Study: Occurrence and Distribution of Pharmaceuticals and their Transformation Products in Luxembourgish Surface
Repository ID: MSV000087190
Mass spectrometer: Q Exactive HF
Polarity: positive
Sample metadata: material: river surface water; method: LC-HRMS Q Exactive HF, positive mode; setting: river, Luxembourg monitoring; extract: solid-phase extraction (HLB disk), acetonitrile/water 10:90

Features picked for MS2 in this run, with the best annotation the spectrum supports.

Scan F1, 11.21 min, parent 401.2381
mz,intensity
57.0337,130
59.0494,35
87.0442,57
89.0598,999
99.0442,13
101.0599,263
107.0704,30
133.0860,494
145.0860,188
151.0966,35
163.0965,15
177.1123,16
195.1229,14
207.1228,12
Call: C17H37O10+; most likely C17H36O10 as [M+H]+. No structure assigned.
Structure candidates for C17H36O10 [M+H]+, most likely first: OCCOCCOCCOCCOCC(O)COCCOCCOCCO (in silico) 0.08; OCCOCCOCCOCCOCC(CO)OCCOCCOCCO (in silico) 0.03; something else 0.89
Assigned peaks: 57.0337 = C3H5O+; 87.0442 = C4H7O2+; 89.0598 = C4H9O2+; 101.0599 = C5H9O2+; 133.0860 = C6H13O3+; 145.0860 = C7H13O3+

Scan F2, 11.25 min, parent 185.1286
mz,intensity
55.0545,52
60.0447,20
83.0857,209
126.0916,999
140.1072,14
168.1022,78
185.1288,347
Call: Ion formula C9H17N2O2+; adduct and structure open.
Assigned peaks: 55.0545 = C4H7+; 83.0857 = C6H11+; 126.0916 = C7H12NO+ loss of C2H5NO; 168.1022 = C9H14NO2+ loss of NH3; 185.1288 = C9H17N2O2+ (precursor)

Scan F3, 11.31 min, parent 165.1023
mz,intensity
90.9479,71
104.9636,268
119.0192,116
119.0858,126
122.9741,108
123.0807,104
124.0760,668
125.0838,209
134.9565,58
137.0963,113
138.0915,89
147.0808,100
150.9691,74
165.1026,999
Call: Ion formula C9H13N2O+; adduct and structure open.
Assigned peaks: 123.0807 = C8H11O+ loss of CH2N2; 124.0760 = C7H10NO+ loss of C2H3N; 138.0915 = C8H12NO+ loss of HCN; 165.1026 = C9H13N2O+ (precursor)

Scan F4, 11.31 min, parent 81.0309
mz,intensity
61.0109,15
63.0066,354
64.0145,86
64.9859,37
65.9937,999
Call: Not annotated.

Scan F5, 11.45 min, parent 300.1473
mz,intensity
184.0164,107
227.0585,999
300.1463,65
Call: Metoclopramide, CCN(CC)CCNC(=O)c1cc(Cl)c(N)cc1OC; C14H22ClN3O2, [M+H]+. No standard was run. Likely class: Benzene and substituted derivatives.
Structure candidates for C14H22ClN3O2 [M+H]+, most likely first: Metoclopramide, CCN(CC)CCNC(=O)c1cc(Cl)c(N)cc1OC 0.96; something else 0.04
Assigned peaks: 184.0164 = C8H7ClNO2+ (*C(=O)c1cc(Cl)c(N)cc1OC); 227.0585 = C10H12ClN2O2+ (*CCNC(=O)c1cc(Cl)c(N)cc1OC); 300.1463 = C14H23ClN3O2+ (precursor)

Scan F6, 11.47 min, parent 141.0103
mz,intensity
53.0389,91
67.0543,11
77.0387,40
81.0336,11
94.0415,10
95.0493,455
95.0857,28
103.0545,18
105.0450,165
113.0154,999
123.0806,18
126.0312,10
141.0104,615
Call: C7H6ClO+; most likely C7H5ClO as [M+H]+. No structure assigned. Likely class: Benzene and substituted derivatives.
Structure candidates for C7H5ClO [M+H]+, most likely first: 4-Chlorobenzaldehyde, O=Cc1ccc(Cl)cc1 0.41; 2-Chlorobenzaldehyde, O=Cc1ccccc1Cl 0.13; 3-chlorobenzaldehyde, O=Cc1cccc(Cl)c1 0.10; something else 0.36
Assigned peaks: 53.0389 = C4H5+ loss of C3HClO; 77.0387 = C6H5+ loss of CHClO; 113.0154 = C6H6Cl+ loss of CO; 141.0104 = C7H6ClO+ (precursor)

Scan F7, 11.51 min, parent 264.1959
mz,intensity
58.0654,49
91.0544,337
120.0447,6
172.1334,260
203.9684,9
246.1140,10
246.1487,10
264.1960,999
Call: Ion formula C16H26NO2+; adduct and structure open.
Assigned peaks: 58.0654 = C3H8N+; 91.0544 = C7H7+; 172.1334 = C9H18NO2+ loss of C7H8; 264.1960 = C16H26NO2+ (precursor)

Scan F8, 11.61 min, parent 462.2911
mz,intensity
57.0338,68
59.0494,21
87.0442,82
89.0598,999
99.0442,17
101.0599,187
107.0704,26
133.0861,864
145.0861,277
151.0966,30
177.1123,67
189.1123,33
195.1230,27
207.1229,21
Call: C19H44NO11+; most likely C19H40O11 as [M+NH4]+. No structure assigned.
Structure candidates for C19H40O11 [M+NH4]+, most likely first: OCCOCCOCCOCCOCC(O)COCCOCCOCCOCCO (in silico) 0.06; OCCOCCOCCOCCOCCOCC(O)COCCOCCOCCO (in silico) 0.05; something else 0.89
Assigned peaks: 57.0338 = C3H5O+; 87.0442 = C4H7O2+; 89.0598 = C4H9O2+; 101.0599 = C5H9O2+; 133.0861 = C6H13O3+; 145.0861 = C7H13O3+; 177.1123 = C8H17O4+

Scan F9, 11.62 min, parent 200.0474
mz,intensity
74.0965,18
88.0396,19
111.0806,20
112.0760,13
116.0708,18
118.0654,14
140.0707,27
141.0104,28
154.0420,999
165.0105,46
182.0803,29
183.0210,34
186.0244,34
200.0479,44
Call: Level 2: Fenclonine | C9H10ClNO2 | [M+H]+ | NC(Cc1ccc(Cl)cc1)C(=O)O.
Assigned peaks: 118.0654 = C8H8N+ loss of CH3ClO2; 141.0104 = C7H6ClO+ loss of C2H5NO; 154.0420 = C8H9ClN+ loss of CH2O2; 165.0105 = C9H6ClO+ loss of H2O + NH3; 183.0210 = C9H8ClO2+ loss of NH3; 200.0479 = C9H11ClNO2+ (precursor)

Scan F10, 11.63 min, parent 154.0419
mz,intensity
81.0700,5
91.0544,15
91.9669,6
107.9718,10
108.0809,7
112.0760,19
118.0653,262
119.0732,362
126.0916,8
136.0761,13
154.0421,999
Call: Ion formula C8H9ClN+; adduct and structure open. May be an in-source fragment.
Assigned peaks: 91.0544 = C7H7+ loss of CH2ClN; 118.0653 = C8H8N+ loss of HCl; 119.0732 = C8H9N+•; 154.0421 = C8H9ClN+ (precursor)

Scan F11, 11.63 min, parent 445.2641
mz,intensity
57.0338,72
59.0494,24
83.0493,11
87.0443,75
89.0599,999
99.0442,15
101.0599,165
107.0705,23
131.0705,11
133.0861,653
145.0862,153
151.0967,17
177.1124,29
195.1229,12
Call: C19H41O11+; most likely C19H40O11 as [M+H]+. No structure assigned.
Assigned peaks: 57.0338 = C3H5O+; 87.0443 = C4H7O2+; 89.0599 = C4H9O2+; 101.0599 = C5H9O2+; 133.0861 = C6H13O3+; 145.0862 = C7H13O3+

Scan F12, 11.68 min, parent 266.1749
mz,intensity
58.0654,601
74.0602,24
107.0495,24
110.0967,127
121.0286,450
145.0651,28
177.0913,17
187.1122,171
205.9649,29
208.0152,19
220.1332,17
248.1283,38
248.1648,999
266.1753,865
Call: Ion formula C15H24NO3+; adduct and structure open.
Assigned peaks: 58.0654 = C3H8N+; 110.0967 = C7H12N+; 121.0286 = C7H5O2+; 187.1122 = C13H15O+ loss of C2H9NO2; 248.1648 = C15H22NO2+ loss of H2O; 266.1753 = C15H24NO3+ (precursor)

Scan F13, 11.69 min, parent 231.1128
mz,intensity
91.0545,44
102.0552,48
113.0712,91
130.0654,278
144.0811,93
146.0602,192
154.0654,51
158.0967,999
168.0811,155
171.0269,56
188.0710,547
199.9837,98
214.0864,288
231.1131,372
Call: [M+H]+ of Tetrahydroharman-3-carboxylic acid (C13H14N2O2); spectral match. CC1NC(C(=O)O)Cc2c1[nH]c1ccccc21.
Assigned peaks: 102.0552 = C4H8NO2+; 130.0654 = C9H8N+ indolylmethyl (quinolinium); 144.0811 = C10H10N+ loss of C3H5NO2; 146.0602 = C9H8NO+ loss of C4H7NO; 154.0654 = C11H8N+ loss of C2H7NO2; 158.0967 = C11H12N+ loss of C2H3NO2; 168.0811 = C12H10N+ loss of CH5NO2; 188.0710 = C11H10NO2+ loss of C2H5N; 214.0864 = C13H12NO2+ loss of NH3; 231.1131 = C13H15N2O2+ (precursor)

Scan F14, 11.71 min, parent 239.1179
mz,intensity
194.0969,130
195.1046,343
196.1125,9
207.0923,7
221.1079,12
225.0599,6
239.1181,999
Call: Ion formula C15H15N2O+; adduct and structure open.
Assigned peaks: 194.0969 = C14H12N+ loss of CH3NO; 195.1046 = C14H13N+•; 239.1181 = C15H15N2O+ (precursor)

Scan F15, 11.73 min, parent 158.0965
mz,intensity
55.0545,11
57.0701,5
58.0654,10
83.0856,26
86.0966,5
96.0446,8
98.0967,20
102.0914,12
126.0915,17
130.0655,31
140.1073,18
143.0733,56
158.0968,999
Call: Ion formula C11H12N+; adduct and structure open. May be an in-source fragment.
Assigned peaks: 55.0545 = C4H7+; 58.0654 = C3H8N+; 130.0655 = C9H8N+ loss of C2H4; 143.0733 = C10H9N+•; 158.0968 = C11H12N+ (precursor)

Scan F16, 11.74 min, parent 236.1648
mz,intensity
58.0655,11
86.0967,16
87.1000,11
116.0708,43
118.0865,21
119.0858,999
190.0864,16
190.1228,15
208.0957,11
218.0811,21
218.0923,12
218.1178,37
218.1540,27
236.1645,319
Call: Ion formula C14H22NO2+; adduct and structure open.
Assigned peaks: 116.0708 = C5H10NO2+; 119.0858 = C9H11+; 236.1645 = C14H22NO2+ (precursor)

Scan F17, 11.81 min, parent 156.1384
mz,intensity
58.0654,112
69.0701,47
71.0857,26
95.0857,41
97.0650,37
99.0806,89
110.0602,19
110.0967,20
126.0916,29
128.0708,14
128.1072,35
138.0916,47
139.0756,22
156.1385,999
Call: Ion formula C9H18NO+; adduct and structure open.
Assigned peaks: 58.0654 = C3H8N+ loss of C6H10O; 69.0701 = C5H9+ loss of C4H9NO; 71.0857 = C5H11+ loss of C4H7NO; 95.0857 = C7H11+ loss of C2H7NO; 97.0650 = C6H9O+ loss of C3H9N; 99.0806 = C6H11O+ loss of C3H7N; 110.0967 = C7H12N+ loss of C2H6O; 126.0916 = C7H12NO+ loss of C2H6; 128.1072 = C7H14NO+ loss of C2H4; 156.1385 = C9H18NO+ (precursor)

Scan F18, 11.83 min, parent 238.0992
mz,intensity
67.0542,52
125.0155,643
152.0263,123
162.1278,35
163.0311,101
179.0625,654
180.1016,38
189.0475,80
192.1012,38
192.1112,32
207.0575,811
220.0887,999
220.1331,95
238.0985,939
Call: Ketamine, CNC1(c2ccccc2Cl)CCCCC1=O; C13H16ClNO, [M+H]+. No standard was run.
Structure candidates for C13H16ClNO [M+H]+, most likely first: Ketamine, CNC1(c2ccccc2Cl)CCCCC1=O 0.92; something else 0.08
Assigned peaks: 67.0542 = C5H7+; 125.0155 = C7H6Cl+ chlorobenzyl; 152.0263 = C8H7ClN+ loss of C5H10O; 163.0311 = C10H8Cl+ loss of C3H9NO; 179.0625 = C11H12Cl+ loss of C2H5NO; 189.0475 = C12H10Cl+ loss of CH7NO; 207.0575 = C12H12ClO+ loss of CH5N; 220.0887 = C13H15ClN+ loss of H2O; 238.0985 = C13H17ClNO+ (precursor)

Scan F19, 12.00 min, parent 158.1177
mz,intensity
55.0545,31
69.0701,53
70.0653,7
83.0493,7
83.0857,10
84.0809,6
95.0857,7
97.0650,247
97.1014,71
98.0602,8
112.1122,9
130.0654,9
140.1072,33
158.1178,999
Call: Ion formula C8H16NO2+; adduct and structure open.
Assigned peaks: 55.0545 = C4H7+; 69.0701 = C5H9+ loss of C3H7NO2; 83.0857 = C6H11+ loss of C2H5NO2; 97.0650 = C6H9O+ loss of C2H7NO; 97.1014 = C7H13+ loss of CH3NO2; 140.1072 = C8H14NO+ loss of H2O; 158.1178 = C8H16NO2+ (precursor)

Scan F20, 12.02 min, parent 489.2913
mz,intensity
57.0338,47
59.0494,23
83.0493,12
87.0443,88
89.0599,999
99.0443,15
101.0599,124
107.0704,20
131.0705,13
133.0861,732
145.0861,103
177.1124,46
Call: Ion formula C21H45O12+; adduct and structure open.
Assigned peaks: 57.0338 = C3H5O+; 87.0443 = C4H7O2+; 89.0599 = C4H9O2+; 101.0599 = C5H9O2+; 133.0861 = C6H13O3+; 145.0861 = C7H13O3+; 177.1124 = C8H17O4+
